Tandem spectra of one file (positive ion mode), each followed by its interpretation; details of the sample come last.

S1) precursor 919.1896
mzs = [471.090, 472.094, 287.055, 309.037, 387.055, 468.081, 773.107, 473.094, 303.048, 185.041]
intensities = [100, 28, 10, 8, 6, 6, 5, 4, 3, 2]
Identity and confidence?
Composition C42H40NaO22+; not identified further. Class: Flavonoids. Eluted at 240 s.
Annotated peaks: 287.055: C15H11O6+; 309.037: C15H10NaO6+; 387.055: C15H15O12+; 471.090: C21H20NaO11+

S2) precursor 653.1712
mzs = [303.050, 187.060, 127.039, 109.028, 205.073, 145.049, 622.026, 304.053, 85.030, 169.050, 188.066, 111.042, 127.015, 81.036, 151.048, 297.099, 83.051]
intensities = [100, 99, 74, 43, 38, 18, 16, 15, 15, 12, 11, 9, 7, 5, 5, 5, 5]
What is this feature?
Ion C29H33O17+, likely [M+H]+ of C29H32O17; structure open. Class: Flavonoids. Eluted at 257 s.
Annotated peaks: 109.028: C6H5O2+; 127.039: C6H7O3+; 145.049: C6H9O4+; 169.050: C8H9O4+; 187.060: C8H11O5+; 303.050: C15H11O7+
Candidates for C29H32O17 [M+H]+, with the chance of each: 0.11 CC(=O)OCC1OC(OC2C(C)OC(Oc3c(-c4ccc(O)c(O)c4)oc4cc(O)cc(O)c4c3=O)C(O)C2O)C(O)C(O)C1O; 0.89 not listed

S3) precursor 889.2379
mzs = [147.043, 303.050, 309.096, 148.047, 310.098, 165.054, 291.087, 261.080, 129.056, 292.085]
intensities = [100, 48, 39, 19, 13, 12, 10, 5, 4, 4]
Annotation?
Composition C41H45O22+; not identified further. Class: Flavonoids. Eluted at 267 s.
Annotated peaks: 147.043: C9H7O2+; 165.054: C9H9O3+; 291.087: C15H15O6+; 303.050: C15H11O7+; 309.096: C15H17O7+

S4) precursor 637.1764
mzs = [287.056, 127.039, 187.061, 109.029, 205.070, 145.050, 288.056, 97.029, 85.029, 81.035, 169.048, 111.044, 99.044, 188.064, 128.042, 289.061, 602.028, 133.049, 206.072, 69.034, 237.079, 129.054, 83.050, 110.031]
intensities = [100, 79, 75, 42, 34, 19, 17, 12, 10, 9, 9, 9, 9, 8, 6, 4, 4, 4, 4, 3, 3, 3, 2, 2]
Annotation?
Ion C29H33O16+, likely [M+H]+ of C29H32O16; structure open. Class: Flavonoids. Eluted at 270 s.
Annotated peaks: 85.029: C4H5O2+; 97.029: C5H5O2+; 99.044: C5H7O2+; 109.029: C6H5O2+; 111.044: C6H7O2+; 127.039: C6H7O3+; 145.050: C6H9O4+; 205.070: C8H13O6+; 287.056: C15H11O6+
Candidates for C29H32O16 [M+H]+, with the chance of each: 0.30 Multiflorin A, CC(=O)OCC1OC(OC2C(C)OC(Oc3c(-c4ccc(O)cc4)oc4cc(O)cc(O)c4c3=O)C(O)C2O)C(O)C(O)C1O; 0.04 CC(=O)OCC1OC(OC2C(Oc3c(-c4ccc(O)cc4)oc4cc(O)cc(O)c4c3=O)OC(C)C(O)C2O)C(O)C(O)C1O (in silico); 0.66 not listed

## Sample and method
Source: Camellia sinensis
Mass spectrometer: maXis
Study design: Untargeted LC-MS/MS metabolomics of commercial tea products (green, black, white, oolong, pu'er, matcha), comparing tea brewed in hot water for different times with ethanol-extracted dry tea leaves. Designed as a food metabolomics class project.
Sample: time: 240 minutes brewing; method: C18 RP-UHPLC, maXis Impact HD, ESI positive; extract: ethanol-water (9:1); material: brewed tea beverage; strain: White tea; brand: Numi
Project: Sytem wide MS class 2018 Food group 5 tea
